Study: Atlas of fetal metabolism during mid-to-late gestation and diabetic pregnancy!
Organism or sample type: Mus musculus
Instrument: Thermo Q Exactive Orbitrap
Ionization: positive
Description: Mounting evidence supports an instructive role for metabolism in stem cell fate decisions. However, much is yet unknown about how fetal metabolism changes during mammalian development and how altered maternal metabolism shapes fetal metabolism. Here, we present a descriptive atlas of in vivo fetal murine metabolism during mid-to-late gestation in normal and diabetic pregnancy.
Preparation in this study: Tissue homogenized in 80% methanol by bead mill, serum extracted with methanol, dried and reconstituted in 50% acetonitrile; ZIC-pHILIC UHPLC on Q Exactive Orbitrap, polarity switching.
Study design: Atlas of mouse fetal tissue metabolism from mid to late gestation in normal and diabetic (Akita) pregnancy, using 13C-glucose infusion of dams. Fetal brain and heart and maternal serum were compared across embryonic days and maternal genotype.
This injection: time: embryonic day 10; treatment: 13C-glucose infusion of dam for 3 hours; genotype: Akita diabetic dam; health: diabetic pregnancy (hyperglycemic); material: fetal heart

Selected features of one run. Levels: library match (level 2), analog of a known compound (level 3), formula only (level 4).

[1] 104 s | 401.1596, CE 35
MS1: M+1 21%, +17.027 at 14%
81.034|3
85.029|2
91.055|2
119.050|100 (C8H7O+)
Call: Likely formula C22H24O7 ([M+H]+, ion C22H25O7+). Likely class: Benzene and substituted derivatives.

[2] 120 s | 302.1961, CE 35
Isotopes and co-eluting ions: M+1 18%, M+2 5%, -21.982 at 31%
62.061|4
69.034|5 (C4H5O+)
81.070|6 (C6H9+)
84.082|3
85.066|4
95.086|2
102.092|100 (C5H12NO+)
111.045|4
119.050|7 (C8H7O+)
120.053|10
121.065|3
123.117|43 (C9H15+)
128.108|5 (C7H14NO+)
129.055|6 (C6H9O3+)
145.050|8 (C6H9O4+)
162.076|21 (C6H12NO4+)
184.170|2
202.108|72 (C9H16NO4+)
240.232|10
241.236|60
249.186|3
302.197|49 (precursor)
Call: Likely formula C15H27NO5 ([M+H]+, ion C15H28NO5+).
Candidates for C15H27NO5 [M+H]+, with the chance of each: CC1(C)CC(O)CC(C)(C)N1CCOC(=O)CCC(=O)O (30%); CC1(C)CC(OC(=O)CCC(=O)O)CC(C)(C)N1CCO (30%); something else (40%)

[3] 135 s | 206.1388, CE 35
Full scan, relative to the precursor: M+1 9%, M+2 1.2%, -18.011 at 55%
58.066|8 (C3H8N+)
59.050|2 (C3H7O+)
69.071|3 (C5H9+)
74.024|11 (C2H4NO2+)
76.076|100 (C3H10NO+)
84.045|2 (C4H6NO+)
85.065|6 (C5H9O+)
86.061|3 (C4H8NO+)
95.050|4 (C6H7O+)
101.060|7
102.055|30 (C4H8NO2+ (*C(=O)NCCCO))
103.076|8 (C5H11O2+ (*C(O)C(C)(C)CO))
113.060|4 (C6H9O2+ (C3H11NO2 lost))
152.107|2 (C9H14NO+ (3 H2O lost))
170.118|30 (C9H16NO2+ (2 H2O lost))
171.125|2
188.128|64 (C9H18NO3+ (H2O lost))
206.139|56 (precursor)
Call: Level 2: Dexpanthenol | C9H19NO4 | [M+H]+ | CC(C)(CO)C(O)C(=O)NCCCO

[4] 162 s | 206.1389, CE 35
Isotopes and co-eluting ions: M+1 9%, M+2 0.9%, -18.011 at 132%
58.066|8 (C3H8N+)
69.071|4 (C5H9+)
74.024|10 (C2H4NO2+)
76.076|100 (C3H10NO+)
84.045|3 (C4H6NO+)
85.065|7 (C5H9O+)
86.061|2 (C4H8NO+)
95.050|6 (C6H7O+)
101.060|3
102.055|33 (C4H8NO2+ (*C(=O)NCCCO))
103.076|10 (C5H11O2+ (*C(O)C(C)(C)CO))
113.060|2 (C6H9O2+ (C3H11NO2 lost))
116.053|2
126.092|2
142.123|3 (C8H16NO+ (CH2O2 + H2O lost))
152.107|2 (C9H14NO+ (3 H2O lost))
170.118|28 (C9H16NO2+ (2 H2O lost))
188.128|60 (C9H18NO3+ (H2O lost))
206.139|56 (precursor)
Call: Neutral formula C9H19NO4 ([M+H]+); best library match Dexpanthenol, SMILES CC(C)(CO)C(O)C(=O)NCCCO. Belongs to Lipids and lipid-like molecules > Fatty Acyls.

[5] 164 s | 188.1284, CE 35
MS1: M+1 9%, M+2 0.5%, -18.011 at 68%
67.055|5 (C5H7+)
79.055|6 (C6H7+)
81.071|4
83.086|14 (C6H11+)
86.061|3
93.071|6 (C7H9+ (C2H9NO3 lost))
97.102|34 (C7H13+ (C2H5NO3 lost))
100.113|4
107.086|37 (C8H11+ (CH7NO3 lost))
109.065|3
109.102|4 (C8H13+ (CH5NO3 lost))
111.081|3
124.112|19 (C8H14N+ (CH2O2 + H2O lost))
125.096|58 (C8H13O+ (CH5NO2 lost))
135.081|29 (C9H11O+ (2 H2O + NH3 lost))
142.123|31 (C8H16NO+ (CH2O2 lost))
152.107|12 (C9H14NO+ (2 H2O lost))
153.091|24 (C9H13O2+ (H2O + NH3 lost))
170.081|3
170.118|100 (C9H16NO2+ (H2O lost))
171.102|4
Call: Composition C9H18NO3+; not identified further.

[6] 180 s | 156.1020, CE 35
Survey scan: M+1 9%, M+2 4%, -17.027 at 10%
67.055|8 (C5H7+ (C3H7NO2 lost))
69.071|21 (C5H9+ (C3H5NO2 lost))
70.066|3
79.055|8 (C6H7+ (C2H7NO2 lost))
83.086|64 (C6H11+ (C2H3NO2 lost))
85.102|6 (C6H13+ (C2HNO2 lost))
86.061|3
86.097|12 (C5H12N+ (C3H2O2 lost))
91.055|4
93.071|32 (C7H9+ (CH5NO2 lost))
95.050|11 (C6H7O+ (C2H7NO lost))
95.086|18 (C7H11+ (CH3NO2 lost))
97.065|100 (C6H9O+ (C2H5NO lost))
110.061|9 (C6H8NO+ (C2H6O lost))
110.097|18 (C7H12N+ (CH2O2 lost))
111.081|70 (C7H11O+ (CH3NO lost))
121.065|19 (C8H9O+ (H2O + NH3 lost))
128.107|25 (C7H14NO+ (CO lost))
138.091|17 (C8H12NO+ (H2O lost))
139.076|79 (C8H11O2+ (NH3 lost))
139.112|4
156.102|40 (precursor)
Call: Composition C8H14NO2+; not identified further.

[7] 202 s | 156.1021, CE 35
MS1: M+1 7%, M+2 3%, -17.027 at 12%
55.055|5 (C4H7+)
67.055|6 (C5H7+ (C3H7NO2 lost))
69.071|29 (C5H9+ (C3H5NO2 lost))
79.055|9 (C6H7+ (C2H7NO2 lost))
83.086|88 (C6H11+ (C2H3NO2 lost))
85.102|7 (C6H13+ (C2HNO2 lost))
86.097|20 (C5H12N+ (C3H2O2 lost))
93.071|32 (C7H9+ (CH5NO2 lost))
95.050|7 (C6H7O+ (C2H7NO lost))
95.086|19 (C7H11+ (CH3NO2 lost))
97.065|69 (C6H9O+ (C2H5NO lost))
110.061|11 (C6H8NO+ (C2H6O lost))
110.097|21 (C7H12N+ (CH2O2 lost))
111.081|100 (C7H11O+ (CH3NO lost))
121.065|17 (C8H9O+ (H2O + NH3 lost))
128.107|43 (C7H14NO+ (CO lost))
129.092|5 (C7H13O2+ (HCN lost))
138.019|19
138.092|15 (C8H12NO+ (H2O lost))
139.003|4
139.076|74 (C8H11O2+ (NH3 lost))
156.102|44 (precursor)
Call: Composition C8H14NO2+; not identified further.

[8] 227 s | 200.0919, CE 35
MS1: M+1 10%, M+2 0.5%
58.066|2 (C3H8N+)
70.066|66 (C4H8N+)
84.082|2
85.029|9
102.092|8 (C5H12NO+ (C4H2O3 lost))
116.071|100 (C5H10NO2+ (C4H4O2 lost))
142.104|2
154.086|18 (C8H12NO2+ (CH2O2 lost))
182.135|5
200.092|14 (precursor)
Call: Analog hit: N-acetylproline | CC(=O)N1CCCC1C(=O)O | [M+H]+ | delta +42.0106 | +C2H2O. Ion C9H14NO4+, neutral C9H13NO4. The link is tentative.

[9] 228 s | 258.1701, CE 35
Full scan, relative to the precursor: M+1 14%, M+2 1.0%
58.066|75 (C3H8N+)
67.055|2
81.071|11 (C6H9+)
84.081|8 (C5H10N+)
101.024|2
112.051|11
123.117|62 (C9H15+)
140.144|9 (C9H18N+)
200.185|5
258.170|100 (precursor)
Call: Composition C13H24NO4+; not identified further.

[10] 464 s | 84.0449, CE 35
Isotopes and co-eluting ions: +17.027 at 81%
56.050|21 (C3H6N+ (CO lost))
66.015|1
84.045|100 (precursor)
Call: Composition C4H6NO+; not identified further. Possibly formed in the source.

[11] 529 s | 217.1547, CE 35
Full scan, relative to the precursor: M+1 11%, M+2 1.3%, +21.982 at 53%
70.066|5 (C4H8N+)
82.066|3
84.081|100 (C5H10N+)
96.082|3
98.097|73 (C6H12N+)
111.946|2
112.972|3
113.108|6 (C6H13N2+)
121.966|3
128.071|33 (C6H10NO2+ (C4H11NO lost))
130.087|41 (C6H12NO2+ (C4H9NO lost))
142.086|77 (C7H12NO2+ (C3H9NO lost))
155.071|5
159.113|62 (C7H15N2O2+ (C3H6O lost))
173.082|6
217.156|10 (precursor)
Call: Likely formula C10H20N2O3 ([M+H]+, ion C10H21N2O3+). Likely class: Carboxylic acids and derivatives.
Candidates for C10H20N2O3 [M+H]+, with the chance of each: CC(=O)CCNCCCCC(N)C(=O)O (in silico) (19%); something else (81%)

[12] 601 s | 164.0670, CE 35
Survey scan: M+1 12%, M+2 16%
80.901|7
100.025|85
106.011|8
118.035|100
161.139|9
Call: Unknown.

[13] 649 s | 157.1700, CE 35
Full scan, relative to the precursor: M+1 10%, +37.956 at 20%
58.066|25 (C3H8N+ (C6H13N lost))
75.944|2
111.075|9
112.076|2
140.144|79 (C9H18N+ (NH3 lost))
157.170|100 (precursor)
Call: Composition C9H21N2+; not identified further.

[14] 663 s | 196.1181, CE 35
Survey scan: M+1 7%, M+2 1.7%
58.066|3 (C3H8N+)
59.061|1
61.029|1
69.034|3 (C4H5O+)
72.081|1
73.029|1
74.061|4 (C3H8NO+)
83.050|2 (C5H7O+)
85.029|2 (C4H5O2+)
87.045|1 (C4H7O2+)
103.039|3 (C4H7O3+ (C3H11NO2 lost))
111.044|3 (C6H7O2+ (CH11NO3 lost))
124.076|2 (C7H10NO+ (H8O4 lost))
129.055|3 (C6H9O3+ (CH9NO2 lost))
142.087|3 (C7H12NO2+ (3 H2O lost))
145.082|1
160.097|4 (C7H14NO3+ (2 H2O lost))
172.959|3
178.108|39 (C7H16NO4+ (H2O lost))
196.118|100 (precursor)
Call: [M+H]+, C7H17NO5, CNCC(O)C(O)C(O)C(O)CO, meglumine [level 2] A positional isomer or stereoisomer could give the same spectrum.

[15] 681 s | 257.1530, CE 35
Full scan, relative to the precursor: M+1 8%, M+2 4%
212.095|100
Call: No annotation.

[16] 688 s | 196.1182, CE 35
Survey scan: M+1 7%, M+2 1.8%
52.942|1
58.066|2 (C3H8N+)
61.029|2 (C2H5O2+)
69.034|2 (C4H5O+)
73.029|2 (C3H5O2+)
74.061|2 (C3H8NO+)
83.050|1 (C5H7O+)
85.029|2 (C4H5O2+)
91.027|1
96.108|1
103.039|3 (C4H7O3+ (C3H11NO2 lost))
111.045|2 (C6H7O2+ (CH11NO3 lost))
124.076|2 (C7H10NO+ (H8O4 lost))
129.055|3 (C6H9O3+ (CH9NO2 lost))
142.086|2 (C7H12NO2+ (3 H2O lost))
145.099|1
160.097|3 (C7H14NO3+ (2 H2O lost))
172.958|2
178.108|37 (C7H16NO4+ (H2O lost))
196.118|100 (precursor)
Call: Putatively meglumine (C7H17NO5, [M+H]+): CNCC(O)C(O)C(O)C(O)CO. Class: Organic oxygen compounds > Organooxygen compounds.

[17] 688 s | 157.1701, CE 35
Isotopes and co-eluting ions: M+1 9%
58.066|25 (C3H8N+ (C6H13N lost))
111.075|9
140.143|70 (C9H18N+ (NH3 lost))
157.170|100 (precursor)
Call: Composition C9H21N2+; not identified further.
